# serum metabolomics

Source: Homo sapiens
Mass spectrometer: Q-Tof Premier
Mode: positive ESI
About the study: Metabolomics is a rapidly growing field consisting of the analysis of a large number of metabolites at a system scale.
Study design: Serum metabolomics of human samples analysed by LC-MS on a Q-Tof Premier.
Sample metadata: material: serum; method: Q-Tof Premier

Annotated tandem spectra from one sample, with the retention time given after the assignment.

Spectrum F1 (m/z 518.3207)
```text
86.0978=59 C5H12N+
104.1079=206 C5H14NO+
125.0003=80 C2H6O4P+
166.0626=25
184.0738=999 C5H15NO4P+
258.1086=18
335.2568=20
441.2445=18
500.3131=243 C26H47NO6P+ (H2O lost)
518.3242=902 C26H49NO7P+ precursor
```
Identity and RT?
lysophosphatidylcholine; LPC 18:3; C26H48NO7P; [M+H]+. tR 7.3 min.

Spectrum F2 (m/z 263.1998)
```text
77.0404=489
79.0562=520
81.0715=263 C6H9+ (C11H18O2 lost)
91.0556=999 C7H7+ (C10H20O2 lost)
93.0719=481
105.0713=689 C8H9+ (C9H18O2 lost)
119.0862=593 C9H11+ (C8H16O2 lost)
129.0707=270 C10H9+ (C7H18O2 lost)
133.1016=578 C10H13+ (C7H14O2 lost)
147.1167=339 C11H15+ (C6H12O2 lost)
```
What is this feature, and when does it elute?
Composition C17H27O2+; not identified further. (p = 1.00). tR 6.6 min.

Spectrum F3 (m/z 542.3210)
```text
60.0841=15
86.0983=64
104.1085=255 C5H14NO+
125.0008=83 C2H6O4P+
166.0630=25
184.0737=999 C5H15NO4P+
258.1097=13
524.3141=267 C28H47NO6P+ (H2O lost)
542.3239=519 C28H49NO7P+ precursor
```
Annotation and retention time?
Level 3: LPC 20:5 | C28H48NO7P | [M+H]+. tR 7.3 min.

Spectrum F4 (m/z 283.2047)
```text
129.0701=327 C10H9+ (C10H18O lost)
143.0858=247 C11H11+ (C9H16O lost)
171.1155=270
181.1006=424 C14H13+ (C6H14O lost)
183.1188=280 C14H15+ (C6H12O lost)
195.1173=269 C15H15+ (C5H12O lost)
199.1483=287 C15H19+ (C5H8O lost)
223.1480=595 C17H19+ (C3H8O lost)
265.1945=744 C20H25+ (H2O lost)
283.2043=999 C20H27O+ precursor
```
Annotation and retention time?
Composition C20H27O+; not identified further. (p = 1.00). tR 7.1 min.

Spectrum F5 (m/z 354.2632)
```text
79.0557=482 C6H7+
91.0553=999 C7H7+
105.0712=692 C8H9+
117.0700=722 C9H9+
119.0860=802 C9H11+
129.0698=608 C10H9+
131.0857=651 C10H11+
143.0858=488 C11H11+
147.0802=657 C10H11O+
165.0913=484 C10H13O2+ (C10H23NO2 lost)
```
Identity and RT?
C20H36NO4+; most likely C20H32O4 as [M+NH4]+. No structure assigned. (p = 0.91). tR 6.9 min.

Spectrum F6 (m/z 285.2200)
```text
128.0622=387
129.0699=999 C10H9+ (C10H20O lost)
131.0858=263 C10H11+ (C10H18O lost)
141.0705=259 C11H9+ (C9H20O lost)
145.1007=382 C11H13+ (C9H16O lost)
155.0853=215 C12H11+ (C8H18O lost)
157.0999=180
183.1163=186 C14H15+ (C6H14O lost)
267.2099=230 C20H27+ (H2O lost)
285.2200=776 C20H29O+ precursor
```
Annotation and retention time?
Composition C20H29O+; not identified further. (p = 1.00). tR 7.4 min.

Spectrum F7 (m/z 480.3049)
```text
86.0982=90 C5H12N+
104.1081=182 C5H14NO+
125.0005=72 C2H6O4P+
184.0736=975 C5H15NO4P+
253.1956=78
297.2377=54
409.3060=128
427.3241=66
462.2985=308 C23H45NO6P+ (H2O lost)
480.3067=999 C23H47NO7P+ precursor
```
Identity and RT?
[M+H]+ of LPC 15:1, C23H46NO7P (rule-based lipid annotation). tR 7.2 min.

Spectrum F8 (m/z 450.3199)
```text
147.1164=38 C11H15+
158.0815=42 C7H12NO3+
161.1337=37 C12H17+
175.1467=39
201.1632=81 C15H21+
215.1818=48 C16H23+
321.2574=142 C24H33+ (C2H11NO5 lost)
339.2703=236 C24H35O+ (C2H9NO4 lost)
414.3013=999 C26H40NO3+ (2 H2O lost)
432.3116=129 C26H42NO4+ (H2O lost)
```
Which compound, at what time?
Glycoursodeoxycholic acid, C26H43NO5, [M+H]+, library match (level 2). SMILES CC(CCC(=O)NCC(=O)O)C1CCC2C3C(O)CC4CC(O)CCC4(C)C3CCC12C The isomer glycodeoxycholic acid (CC(CCC(=O)NCC(=O)O)C1CCC2C3CCC4CC(O)CCC4(C)C3CC(O)C12C) fits about as well. Class: Lipids and lipid-like molecules > Steroids and steroid derivatives. tR 6.1 min.

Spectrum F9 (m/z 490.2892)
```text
86.0987=24
104.1079=166 C5H14NO+
146.9821=70 C2H5NaO4P+
285.2427=136 C17H33O3+
387.1875=23
431.2165=999 C19H37NaO7P+ (C3H9N lost)
490.2903=541 C22H46NNaO7P+ precursor
```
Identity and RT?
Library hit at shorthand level: LPC 14:0 | C22H46NO7P | [M+Na]+. Class: lysophosphatidylcholine. tR 7.4 min.

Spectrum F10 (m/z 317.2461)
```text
97.0654=434 C6H9O+
105.0722=202
109.0656=466 C7H9O+
131.0865=245 C10H11+ (C11H22O2 lost)
159.0815=281 C11H11O+ (C10H22O lost)
169.1002=196
281.1945=213
299.2019=341
299.2360=206 C21H31O+ (H2O lost)
317.2476=999 C21H33O2+ precursor
```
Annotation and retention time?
C21H33O2+; most likely C21H32O2 as [M+H]+. No structure assigned. (p = 0.94). tR 5.9 min.
Chance of each structure for C21H32O2 [M+H]+: 4-pregnen-20alpha-ol-3-one, CC(O)C1CCC2C3CC=C4CC(=O)CCC4(C)C3CCC12C (in silico) (0.10); Calusterone, CC1CC2=CC(=O)CCC2(C)C2CCC3(C)C(CCC3(C)O)C12 (0.09); CCCC12CCC3C(CCC4=CC(=O)CCC43C)C1CCC2O (0.06); Ethyltestosterone, CCC1(O)CCC2C3CCC4=CC(=O)CCC4(C)C3CCC21C (0.05); CCC1CC(O)C2(C)CCC3C(CCC4=CC(=O)CCC43C)C12 (0.04); something else (0.66)

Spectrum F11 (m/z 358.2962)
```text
57.0350=16
57.0725=21
60.0836=45
71.0867=14
85.0298=642 C4H5O2+
144.0856=14
144.1016=48 C7H14NO2+
197.1896=81 C13H25O+ (C7H15NO3 lost)
299.2232=212 C17H31O4+ (C3H9N lost)
358.2979=999 C20H40NO4+ precursor
```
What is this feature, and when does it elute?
CAR 13:0, C20H39NO4, [M+H]+; acylcarnitine by its class-specific fragments. tR 6.5 min.

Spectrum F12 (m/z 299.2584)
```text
55.0573=577
67.0561=505
69.0716=715
71.0876=445
81.0710=999 C6H9+
83.0865=446 C6H11+
95.0860=981 C7H11+
133.0999=519
147.1159=453
245.2255=600 C18H29+ (3 H2O lost)
```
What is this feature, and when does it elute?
Composition C18H35O3+; not identified further. (p = 1.00). tR 6.9 min.

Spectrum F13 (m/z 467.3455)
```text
158.0821=26 C7H12NO3+
161.1326=21 C12H17+
175.1496=21 C13H19+
201.1624=54 C10H21N2O2+
215.1788=36 C16H23+
321.2566=117
339.2675=199
414.3012=999 C26H40NO3+ (2 H2O + NH3 lost)
432.3108=262 C26H42NO4+ (H2O + NH3 lost)
450.3208=59 C26H44NO5+ (NH3 lost)
```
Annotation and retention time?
Formula C26H43NO5, ion [M+NH4]+. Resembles Glycoursodeoxycholic acid (CC(CCC(=O)NCC(=O)O)C1CCC2C3C(O)CC4CC(O)CCC4(C)C3CCC12C) but not peak for peak; possibly an isomer. Compound class: Lipids and lipid-like molecules / Steroids and steroid derivatives. tR 6.1 min.

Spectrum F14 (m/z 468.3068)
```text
60.0844=27
86.0986=87
104.1082=336 C5H14NO+
125.0008=139 C2H6O4P+
166.0634=50 C5H13NO3P+
184.0730=999 C5H15NO4P+
285.2433=94 C17H33O3+ (C5H14NO4P lost)
391.2239=29
450.2979=214 C22H45NO6P+ (H2O lost)
468.3075=206 C22H47NO7P+ precursor
```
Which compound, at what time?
[M+H]+ of LPC 14:0, C22H46NO7P (rule-based lipid annotation). tR 7.4 min.

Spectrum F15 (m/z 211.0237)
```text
53.0405=47
55.0207=32
81.0341=150 C5H5O+ (C4H2O5 lost)
107.0120=60
109.0290=120 C6H5O2+ (C3H2O4 lost)
119.0135=34
137.0242=146 C7H5O3+ (C2H2O3 lost)
165.0195=421 C8H5O4+ (CH2O2 lost)
193.0148=999 C9H5O5+ (H2O lost)
193.2280=28
```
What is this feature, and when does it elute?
C9H7O6+; most likely C9H6O6 as [M+H]+. No structure assigned. (p = 1.00). tR 6.1 min.

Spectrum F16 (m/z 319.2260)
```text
91.0548=871 C7H7+
105.0706=999 C8H9+
117.0696=579 C9H9+
129.0707=547 C10H9+ (C8H23NaO3 lost)
131.0844=554
133.1012=576 C10H13+ (C8H19NaO3 lost)
143.0866=606 C11H11+ (C7H21NaO3 lost)
147.0807=797 C10H11O+ (C8H21NaO2 lost)
157.0983=607
301.2145=780 C18H30NaO2+ (H2O lost)
```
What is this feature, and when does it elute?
Composition C18H32NaO3+; not identified further. This ion alone may not settle the call. (p = 0.94). tR 6.7 min.

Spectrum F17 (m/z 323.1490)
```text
81.0351=27
109.0297=53 C6H5O2+
137.0243=69 C7H5O3+ (C10H18O3 lost)
165.0190=208 C8H5O4+ (C9H18O2 lost)
193.0138=999 C9H5O5+ (C8H18O lost)
305.1394=293 C17H21O5+ (H2O lost)
```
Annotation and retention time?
C17H23O6+; most likely C17H22O6 as [M+H]+. No structure assigned. (p = 0.71). tR 6.6 min.
Chance of each structure for C17H22O6 [M+H]+: 4-(2-ethylhexoxycarbonyl)benzene-1,3-dicarboxylic acid, CCCCC(CC)COC(=O)c1ccc(C(=O)O)cc1C(=O)O (0.15); 4-octoxycarbonylphthalic acid, CCCCCCCCOC(=O)c1ccc(C(=O)O)c(C(=O)O)c1 (0.05); 6-octoxycarbonyl-1,3-benzodioxole-5-carboxylic acid, CCCCCCCCOC(=O)c1cc2c(cc1C(=O)O)OCO2 (0.04); something else (0.76)

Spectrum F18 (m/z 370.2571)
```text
79.0563=557
91.0560=469 C7H7+
93.0722=534
105.0717=635 C8H9+
117.0711=496 C9H9+
131.0860=999 C10H11+
149.0951=695
151.0765=415 C9H11O2+
177.0905=420 C11H13O2+ (C9H23NO3 lost)
299.2062=482
```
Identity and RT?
Composition C20H36NO5+; not identified further. (p = 0.99). tR 6.0 min.

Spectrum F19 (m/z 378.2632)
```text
81.0721=539
91.0543=532 C7H7+
105.0715=508 C8H9+
129.0704=557 C10H9+
131.0870=846 C10H11+
137.0593=999 C8H9O2+
141.0707=626 C11H9+
143.0869=653 C11H11+
155.0856=504 C12H11+
169.1015=581 C13H13+
```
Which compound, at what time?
Composition C22H36NO4+; not identified further. (p = 1.00). tR 6.3 min.

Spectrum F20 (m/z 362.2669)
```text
91.0560=918 C7H7+
105.0715=632 C8H9+
117.0711=691 C9H9+
119.0865=618 C9H11+
129.0707=858 C10H9+
131.0865=999 C10H11+
143.0862=622 C11H11+
145.1018=630 C11H13+
157.1016=482 C12H13+
159.1175=456 C12H15+
```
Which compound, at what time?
Composition C22H36NO3+; not identified further. (p = 0.99). tR 7.4 min.

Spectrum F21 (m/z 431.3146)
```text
97.0663=132 C6H9O+
149.0963=96 C10H13O+
177.1272=223 C12H17O+
269.1896=166 C19H25O+ (C8H18O3 lost)
297.2208=92 C21H29O+ (C6H14O3 lost)
367.2998=288 C26H39O+ (CH2O2 + H2O lost)
377.2878=245 C27H37O+ (3 H2O lost)
395.2948=999 C27H39O2+ (2 H2O lost)
413.3058=506 C27H41O3+ (H2O lost)
431.3154=853 C27H43O4+ precursor
```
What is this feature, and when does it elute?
[M+H]+ of C27H42O4; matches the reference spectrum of CC(CCCC(C)C1CCC2C3C(O)CC4=CC(=O)CCC4(C)C3CCC12C)C(=O)O. Ambiguous: CC(CCCC(C)C1CCC2C3C(O)C=C4CC(=O)CCC4(C)C3CCC12C)C(=O)O fits too. Class: Lipids and lipid-like molecules / Steroids and steroid derivatives. tR 7.1 min.

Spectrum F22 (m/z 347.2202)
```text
85.0656=84 C5H9O+
229.1589=86 C16H21O+ (C5H10O3 lost)
241.1590=87 C17H21O+ (C4H10O3 lost)
267.1758=56 C19H23O+ (C2H8O3 lost)
269.1898=180 C19H25O+ (C2H6O3 lost)
287.1979=77
293.1906=57 C21H25O+ (3 H2O lost)
311.2016=159 C21H27O2+ (2 H2O lost)
329.2131=109 C21H29O3+ (H2O lost)
347.2221=999 C21H31O4+ precursor
```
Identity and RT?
Composition C21H31O4+; not identified further. (p = 1.00). tR 6.0 min.
Chance of each structure for C21H30O4 [M+H]+: 21-Deoxycortisol, CC(=O)C1(O)CCC2C3CCC4=CC(=O)CCC4(C)C3C(O)CC21C (0.11); something else (0.89)

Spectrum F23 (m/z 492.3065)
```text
86.0976=56 C5H12N+
104.1083=238 C5H14NO+
124.9993=75 C2H6O4P+
166.0632=24
184.0739=900 C5H15NO4P+
309.2428=27
396.2963=21
432.3189=46
474.2970=239 C24H45NO6P+ (H2O lost)
492.3090=999 C24H47NO7P+ precursor
```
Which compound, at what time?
Lipid: LPC 16:2 (C24H46NO7P, [M+H]+). tR 7.1 min.

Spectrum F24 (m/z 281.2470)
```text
55.0572=623
67.0558=559 C5H7+
69.0722=759
81.0709=999 C6H9+
83.0871=503 C6H11+ (C12H22O2 lost)
95.0868=928 C7H11+ (C11H22O2 lost)
97.1014=420 C7H13+ (C11H20O2 lost)
109.1013=461 C8H13+ (C10H20O2 lost)
150.0280=420
245.2263=488 C18H29+ (2 H2O lost)
```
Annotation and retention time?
Composition C18H33O2+; not identified further. This ion alone may not settle the call. (p = 0.94). tR 6.9 min.

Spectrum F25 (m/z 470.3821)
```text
145.1014=88 C11H13+
147.1186=94 C11H15+
159.1184=100 C12H15+
213.1657=112 C16H21+
255.2060=88
287.2404=77
363.3055=195
381.3163=999 C27H41O+ (H11NO4 lost)
399.3242=843 C27H43O2+ (H9NO3 lost)
417.3423=512
```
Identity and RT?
C27H52NO5+; most likely C27H48O5 as [M+NH4]+. No structure assigned. Likely class: Steroids and steroid derivatives. (p = 0.94). tR 6.3 min.
Chance of each structure for C27H48O5 [M+NH4]+: 5beta-Bufol, CC(CCCC(C)(O)CO)C1CCC2C3C(O)CC4CC(O)CCC4(C)C3CC(O)C12C (0.14); 5b-Cholestane-3a,7a,12a,24,25-pentol, CC(CCC(O)C(C)(C)O)C1CCC2C3C(O)CC4CC(O)CCC4(C)C3CC(O)C12C (0.08); 5b-Cholestane-3a,7a,12a,23R,25-pentol, CC(CC(O)CC(C)(C)O)C1CCC2C3C(O)CC4CC(O)CCC4(C)C3CC(O)C12C (0.05); 5beta-cholestane-3alpha,7alpha,12alpha,24,26-pentol, CC(CO)C(O)CCC(C)C1CCC2C3C(O)CC4CC(O)CCC4(C)C3CC(O)C12C (0.04); something else (0.69)

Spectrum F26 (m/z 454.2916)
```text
104.1063=224 C5H14NO+
125.0025=102
184.0722=562
340.2691=86
358.2823=469
376.2991=91 C20H43NO3P+ (CH2O4 lost)
383.3254=144
436.2759=156
436.2993=136
454.2962=999 C21H45NO7P+ precursor
```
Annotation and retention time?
Lipid: LPC 13:0 (C21H44NO7P, [M+H]+). tR 7.0 min.

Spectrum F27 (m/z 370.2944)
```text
57.0365=19
60.0837=50
85.0303=883
121.1019=33
135.1171=33
144.1035=54 C7H14NO2+
191.1801=54 C14H23+ (C7H17NO4 lost)
209.1914=43 C14H25O+ (C7H15NO3 lost)
311.2233=156 C18H31O4+ (C3H9N lost)
370.2970=999 C21H40NO4+ precursor
```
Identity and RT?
[M+H]+ of CAR 14:1, C21H39NO4 (rule-based lipid annotation). tR 6.5 min.

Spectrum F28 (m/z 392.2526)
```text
57.0731=134
123.0545=32
149.0221=72
150.0255=54
207.1127=230 C11H15N2O2+ (C10H19NO2 lost)
224.1385=241 C11H18N3O2+ (C10H16O2 lost)
290.1930=86
308.1976=999 C16H26N3O3+ (C5H8O lost)
374.2448=864 C21H32N3O3+ (H2O lost)
392.2559=434 C21H34N3O4+ precursor
```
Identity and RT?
C21H34N3O4+; most likely C21H33N3O4 as [M+H]+. No structure assigned. Likely class: Benzene and substituted derivatives. (p = 0.95). tR 6.2 min.
Chance of each structure for C21H33N3O4 [M+H]+: CC(C)(C)C(=O)Nc1cc(NC(=O)C(C)(C)C)c(O)c(NC(=O)C(C)(C)C)c1 (in silico) (0.04); CC(C)CC(=O)Nc1cc(NC(=O)CC(C)C)c(O)c(NC(=O)CC(C)C)c1 (in silico) (0.04); CCCCC(=O)Nc1cc(NC(=O)CCCC)c(O)c(NC(=O)CCCC)c1 (in silico) (0.03); something else (0.89)

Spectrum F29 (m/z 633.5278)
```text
97.1014=36
161.1324=35
175.1479=31
179.1430=38
245.2250=214
263.2366=352 C18H31O+
281.2478=999 C18H33O2+
299.2582=181 C18H35O3+
317.2686=118 C18H37O4+
339.2513=31
```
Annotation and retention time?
Composition C36H73O8+; not identified further. Likely class: Fatty Acyls. (p = 0.99). tR 7.0 min.
Chance of each structure for C18H36O4 [2M+H]+: 9,10-Dihydroxystearic acid, CCCCCCCCC(O)C(O)CCCCCCCC(=O)O (0.30); CC(O)CCCCCCC(O)CCCCCCCCC(=O)O (in silico) (0.03); something else (0.67)

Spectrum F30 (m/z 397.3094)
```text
105.0709=90 C8H9+
131.0858=106 C10H11+
133.1016=125 C10H13+
145.1007=255 C11H13+
147.1161=132
159.1173=278 C12H15+
161.1325=95 C12H17+
173.1332=89 C13H17+
213.1635=106 C16H21+ (C11H20O2 lost)
397.3105=999 C27H41O2+ precursor
```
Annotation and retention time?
Composition C27H41O2+; not identified further. Likely class: Steroids and steroid derivatives. (p = 1.00). tR 7.1 min.
Chance of each structure: 3beta,7alpha-Dihydroxy-5-cholestenoate, CC(CCCC(C)C1CCC2C3C(O)C=C4CC(O)CCC4(C)C3CCC12C)C(=O)O as [M+H-2H2O]+ (0.22); CC(CCCC(C)C1CCC2C3C=CC4=CC(O)CCC4(C)C3CCC12C)C(=O)O as [M+H-H2O]+ (0.04); 3beta,4beta-dihydroxycholest-5-en-26-oate, CC(CCCC(C)C1CCC2C3CC=C4C(O)C(O)CCC4(C)C3CCC12C)C(=O)O as [M+H-2H2O]+ (0.04); something else (0.70)
